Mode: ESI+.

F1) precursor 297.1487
(105.0703 | 3) (107.0496 | 100)[C7H7O+ loss of C12H14O2] (121.0652 | 2) (133.0650 | 63)[C9H9O+ loss of C10H12O2] (147.0805 | 5)[C10H11O+ loss of C9H10O2] (177.0912 | 3) (191.1068 | 28)[C12H15O2+ loss of C7H6O]
Ion formula C19H21O3+; adduct and structure open. RT 214 s.

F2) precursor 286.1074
(85.0292 | 3) (94.0533 | 2) (107.0496 | 37)[C7H7O+ loss of C9H9NO3] (133.0650 | 100)[C9H9O+ loss of C7H7NO3] (136.0395 | 5)[C7H6NO2+ loss of C9H10O2] (154.0501 | 3) (179.0580 | 6) (240.1018 | 4) (268.0969 | 18)[C16H14NO3+ loss of H2O] (286.1075 | 56)[C16H16NO4+ precursor]
Ion formula C16H16NO4+; adduct and structure open. Likely class: Benzene and substituted derivatives. RT 214 s.

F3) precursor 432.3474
(84.0815 | 7)[C5H10N+] (95.0862 | 3) (107.0862 | 3) (112.0760 | 6)[C6H10NO+] (140.1074 | 3) (147.1172 | 3) (159.1172 | 3) (161.1326 | 16)[C12H17+] (186.0196 | 4) (255.2109 | 14)[C19H27+ loss of C8H19NO3] (273.2215 | 44)[C19H29O+ loss of C8H17NO2] (414.3371 | 100)[C27H44NO2+ loss of H2O] (415.3215 | 4)[C27H43O3+ loss of NH3] (432.3471 | 41)[C27H46NO3+ precursor]
Likely formula C27H45NO3 ([M+H]+, ion C27H46NO3+). RT 215 s.
Possible structures for C27H45NO3 [M+H]+ (probability): CC1CNC2(OC3CC4C5CCC6CC(O)CCC6(C)C5CCC4(C)C3C2C)C(O)C1: 10% | other: 90%

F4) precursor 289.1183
(81.0705 | 3)[C6H9+] (94.0530 | 2) (95.0860 | 3)[C7H11+ loss of C8H6N2O4] (119.0856 | 2) (123.0444 | 3)[C7H7O2+ loss of C8H10N2O2] (135.0917 | 13)[C8H11N2+ loss of C7H6O4] (145.1017 | 2) (147.1167 | 2) (229.1333 | 6) (243.1133 | 25)[C14H15N2O2+ loss of CH2O2] (258.1012 | 5) (271.1078 | 66)[C15H15N2O3+ loss of H2O] (271.1689 | 3) (289.1183 | 100)[C15H17N2O4+ precursor]
Ion formula C15H17N2O4+; adduct and structure open. RT 216 s.

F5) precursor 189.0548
(91.0547 | 3)[C7H7+ loss of C4H2O3] (105.0703 | 7)[C8H9+ loss of C3O3] (107.0495 | 3)[C7H7O+ loss of C4H2O2] (115.0545 | 14)[C9H7+ loss of C2H2O3] (133.0650 | 11)[C9H9O+ loss of C2O2] (133.1015 | 3) (143.0494 | 9)[C10H7O+ loss of CH2O2] (143.0858 | 3) (147.0441 | 10)[C9H7O2+ loss of C2H2O] (147.0804 | 3) (161.0599 | 12)[C10H9O2+ loss of CO] (161.0959 | 4) (171.0443 | 11)[C11H7O2+ loss of H2O] (189.0548 | 100)[C11H9O3+ precursor]
Ion formula C11H9O3+; adduct and structure open. RT 216 s.

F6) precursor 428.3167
(123.1173 | 5)[C9H15+] (126.0224 | 5) (135.1175 | 5)[C10H15+] (147.1170 | 7)[C11H15+] (156.1021 | 56)[C8H14NO2+] (159.1172 | 5)[C12H15+] (161.1326 | 41)[C12H17+] (165.0912 | 100)[C10H13O2+] (180.1023 | 7)[C10H14NO2+] (255.2108 | 33)[C19H27+ loss of C8H15NO3] (273.2213 | 78)[C19H29O+ loss of C8H13NO2] (276.1272 | 9) (301.0907 | 6) (428.3165 | 45)[C27H42NO3+ precursor]
Level 4: C27H42NO3+. RT 216 s.

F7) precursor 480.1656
(123.0443 | 100)[C7H7O2+] (137.0598 | 3) (165.0547 | 7)[C9H9O3+] (176.0707 | 14)[C10H10NO2+] (194.0813 | 15)[C10H12NO3+] (282.0763 | 3) (298.1074 | 9)[C17H16NO4+ loss of C9H10O4] (300.0867 | 6)[C16H14NO5+ loss of C10H12O3] (316.1179 | 7)[C17H18NO5+ loss of C9H8O3] (340.1184 | 4) (358.1286 | 12)[C19H20NO6+ loss of C7H6O2] (462.1552 | 3) (480.1655 | 27)[C26H26NO8+ precursor]
Ion formula C26H26NO8+; adduct and structure open. RT 217 s.

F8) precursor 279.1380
(105.0703 | 4) (107.0495 | 31)[C7H7O+ loss of C12H12O] (121.0650 | 5)[C8H9O+ loss of C11H10O] (133.0649 | 100)[C9H9O+ loss of C10H10O] (135.0805 | 3) (145.0648 | 7)[C10H9O+ loss of C9H10O] (147.0804 | 17)[C10H11O+ loss of C9H8O] (157.0648 | 3) (159.0805 | 17)[C11H11O+ loss of C8H8O] (171.0804 | 11)[C12H11O+ loss of C7H8O] (172.0882 | 3) (185.0961 | 11)[C13H13O+ loss of C6H6O] (279.1379 | 28)[C19H19O2+ precursor]
Ion formula C19H19O2+; adduct and structure open. RT 218 s.

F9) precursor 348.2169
(60.0815 | 9)[C3H10N+] (85.0290 | 100)[C4H5O2+] (107.0495 | 12)[C7H7O+] (123.0444 | 7)[C7H7O2+] (144.1020 | 4)[C7H14NO2+] (159.1171 | 35)[C12H15+ loss of C8H15NO4] (163.0749 | 3) (195.0123 | 2) (205.1225 | 4) (244.1519 | 9) (289.1437 | 8)[C17H21O4+ loss of C3H9N] (304.1734 | 8) (330.2786 | 6) (348.2167 | 44)[C20H30NO4+ precursor]
Ion formula C20H30NO4+; adduct and structure open. RT 220 s.

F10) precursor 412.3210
(95.0862 | 9)[C7H11+] (107.0859 | 7)[C8H11+] (123.0808 | 39)[C8H11O+] (140.1070 | 8)[C8H14NO+] (147.0806 | 78)[C10H11O+] (147.1170 | 10)[C11H15+] (159.1170 | 9)[C12H15+] (161.0961 | 11)[C11H13O+] (161.1326 | 48)[C12H17+] (173.1331 | 7)[C13H17+] (255.2109 | 38)[C19H27+ loss of C8H15NO2] (273.2214 | 63)[C19H29O+ loss of C8H13NO] (395.2949 | 34)[C27H39O2+ loss of NH3] (412.3214 | 100)[C27H42NO2+ precursor]
Best ion formula, uncertain: C27H42NO2+. RT 220 s.

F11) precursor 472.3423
(123.0808 | 14)[C8H11O+] (135.0806 | 42)[C9H11O+] (147.0805 | 22)[C10H11O+] (147.1169 | 8)[C11H15+] (149.0963 | 19)[C10H13O+] (161.1326 | 35)[C12H17+] (164.1072 | 6)[C10H14NO+] (255.2109 | 32)[C19H27+] (273.2214 | 77)[C19H29O+ loss of C10H17NO3] (383.2939 | 8) (395.2948 | 15)[C27H39O2+ loss of C2H7NO2] (412.3211 | 100)[C27H42NO2+ loss of C2H4O2] (443.3157 | 21)[C28H43O4+ loss of CH3N] (472.3435 | 17)[C29H46NO4+ precursor]
Ion formula C29H46NO4+; adduct and structure open. RT 221 s.

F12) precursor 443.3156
(79.0548 | 5)[C6H7+] (107.0858 | 10)[C8H11+] (133.0649 | 6)[C9H9O+] (133.1012 | 5)[C10H13+] (135.0806 | 71)[C9H11O+] (147.1170 | 13)[C11H15+] (149.0963 | 38)[C10H13O+] (159.1168 | 9)[C12H15+] (161.1326 | 60)[C12H17+] (173.1321 | 6)[C13H17+] (255.2108 | 42)[C19H27+ loss of C9H16O4] (273.2214 | 100)[C19H29O+ loss of C9H14O3] (383.2944 | 10)[C26H39O2+ loss of C2H4O2] (443.3163 | 10)[C28H43O4+ precursor]
Ion formula C28H43O4+; adduct and structure open. Co-elutes with F11, which gives this ion as a fragment: possibly formed in the source. RT 221 s.

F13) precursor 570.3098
(70.0659 | 18)[C4H8N+] (121.0651 | 10)[C8H9O+] (161.1326 | 18)[C12H17+] (255.2109 | 50)[C19H27+] (353.1783 | 23)[C19H29O4S+] (365.2841 | 20)[C26H37O+] (394.3107 | 29)[C27H40NO+ loss of C2H8O7S] (412.3212 | 100)[C27H42NO2+ loss of C2H6O6S] (430.3316 | 18)[C27H44NO3+ loss of C2H4O5S] (454.3321 | 10) (463.2511 | 11)[C26H39O5S+ loss of C3H9NO3] (472.3430 | 17)[C29H46NO4+ loss of H2O4S] (510.2889 | 58)[C27H44NO6S+ loss of C2H4O2] (570.3099 | 48)[C29H48NO8S+ precursor]
Likely formula C29H47NO8S ([M+H]+, ion C29H48NO8S+). Likely class: Steroids and steroid derivatives. RT 221 s.

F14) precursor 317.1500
(94.0531 | 32)[C5H6N2+•] (95.0609 | 8)[C5H7N2+] (140.0380 | 6) (152.0708 | 7)[C8H10NO2+ loss of C9H11NO2] (192.1019 | 11)[C11H14NO2+ loss of C6H7NO2] (229.1337 | 100)[C14H17N2O+ loss of C3H4O3] (255.1493 | 13)[C16H19N2O+ loss of CH2O3] (257.1285 | 48)[C15H17N2O2+ loss of C2H4O2] (271.1442 | 43)[C16H19N2O2+ loss of CH2O2] (276.0718 | 8) (289.1547 | 55)[C16H21N2O3+ loss of CO] (299.1028 | 18) (299.1390 | 36)[C17H19N2O3+ loss of H2O] (317.1496 | 12)[C17H21N2O4+ precursor]
Likely formula C17H20N2O4 ([M+H]+, ion C17H21N2O4+). Likely class: Tetrapyrroles and derivatives. RT 223 s.
Possible structures for C17H20N2O4 [M+H]+ (probability): CCC1=C(C)C(=O)NC1=Cc1[nH]c(C=O)c(CCC(=O)O)c1C (in silico): 11% | CCC1=C(C)C(=Cc2[nH]c(C=O)c(CCC(=O)O)c2C)NC1=O (in silico): 5% | other: 84%

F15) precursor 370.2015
(119.0859 | 100)[C9H11+] (136.0394 | 15)[C7H6NO2+] (154.0500 | 22)[C7H8NO3+] (161.0962 | 4) (176.0705 | 7)[C10H10NO2+ loss of C12H18O2] (194.0814 | 31)[C10H12NO3+ loss of C12H16O] (370.1966 | 2)
Ion formula C22H28NO4+; adduct and structure open. RT 225 s.

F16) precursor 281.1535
(105.0704 | 2) (107.0496 | 18)[C7H7O+ loss of C12H14O] (121.0651 | 3) (133.0650 | 100)[C9H9O+ loss of C10H12O] (147.0806 | 33)[C10H11O+ loss of C9H10O] (161.0962 | 4)[C11H13O+ loss of C8H8O] (173.0962 | 7)[C12H13O+ loss of C7H8O] (187.1118 | 10)[C13H15O+ loss of C6H6O] (281.1537 | 23)[C19H21O2+ precursor]
Ion formula C19H21O2+; adduct and structure open. RT 228 s.

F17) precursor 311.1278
(93.0704 | 3) (107.0495 | 36)[C7H7O+] (121.0650 | 100)[C8H9O+ loss of C11H10O3] (123.0442 | 11)[C7H7O2+ loss of C12H12O2] (145.0649 | 3) (147.0441 | 29)[C9H7O2+ loss of C10H12O2] (148.0475 | 3) (149.0598 | 57)[C9H9O2+ loss of C10H10O2] (163.0754 | 40)[C10H11O2+ loss of C9H8O2] (311.1264 | 17)[C19H19O4+ precursor]
Ion formula C19H19O4+; adduct and structure open. RT 228 s.

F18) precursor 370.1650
(119.0859 | 25)[C9H11+] (120.0811 | 4) (121.0650 | 4) (137.0599 | 38)[C8H9O2+] (145.0285 | 30)[C9H5O2+] (146.0319 | 11) (154.0499 | 5)[C7H8NO3+] (159.1170 | 3) (177.0548 | 100)[C10H9O3+ loss of C11H15NO2] (178.0582 | 33) (194.0815 | 7)[C10H12NO3+ loss of C11H12O2] (220.0972 | 6)[C12H14NO3+ loss of C9H10O2] (286.1154 | 4) (370.1642 | 19)[C21H24NO5+ precursor]
Ion formula C21H24NO5+; adduct and structure open. RT 229 s.

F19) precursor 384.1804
(117.0703 | 6)[C9H9+] (120.0811 | 98)[C8H10N+] (121.0650 | 2)[C8H9O+] (124.0761 | 3) (145.1014 | 15) (166.0865 | 44)[C9H12NO2+] (173.0966 | 3)[C12H13O+] (191.1069 | 100)[C12H15O2+ loss of C10H11NO3] (338.1752 | 10)[C21H24NO3+ loss of CH2O2] (384.1798 | 4)[C22H26NO5+ precursor]
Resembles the [M+H]+ spectrum of a known compound (CC1(C)CCc2cc(CC(=O)NC(Cc3ccccc3)C(=O)O)ccc2O1, m/z 368.1856); the precursor differs by +O. Formula C22H25NO5, [M+H]+. Probably an extra oxygen (hydroxylated or oxidized form); the site is not known. The link is tentative. RT 229 s.

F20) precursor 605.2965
(124.0760 | 5)[C7H10NO+] (148.0761 | 10)[C9H10NO+] (166.0864 | 43)[C9H12NO2+] (180.1021 | 44)[C10H14NO2+] (271.1438 | 9)[C16H19N2O2+] (289.1551 | 9)[C16H21N2O3+] (291.1708 | 5)[C16H23N2O3+] (299.1393 | 100)[C17H19N2O3+] (301.1553 | 10)[C17H21N2O3+] (303.1700 | 21)[C17H23N2O3+] (452.2185 | 13)[C25H30N3O5+ loss of C8H11NO2] (462.2010 | 18) (480.2131 | 49)[C26H30N3O6+ loss of C7H11NO] (587.2880 | 17)[C33H39N4O6+ loss of H2O]
Likely formula C33H40N4O7 ([M+H]+, ion C33H41N4O7+). RT 230 s.

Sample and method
Organism or sample type: Homo sapiens
Acquired on: Q Exactive
Study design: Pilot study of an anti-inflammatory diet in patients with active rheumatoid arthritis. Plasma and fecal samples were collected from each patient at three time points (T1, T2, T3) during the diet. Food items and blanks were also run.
Time: visit T1
Material: feces
Treatment: anti-inflammatory diet
Extract: methanol-water (1:1)
Clinical group: rheumatoid arthritis
Method: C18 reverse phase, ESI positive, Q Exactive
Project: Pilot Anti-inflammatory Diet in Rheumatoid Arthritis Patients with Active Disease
Tags: rheumatoid arthritis, diet
Repository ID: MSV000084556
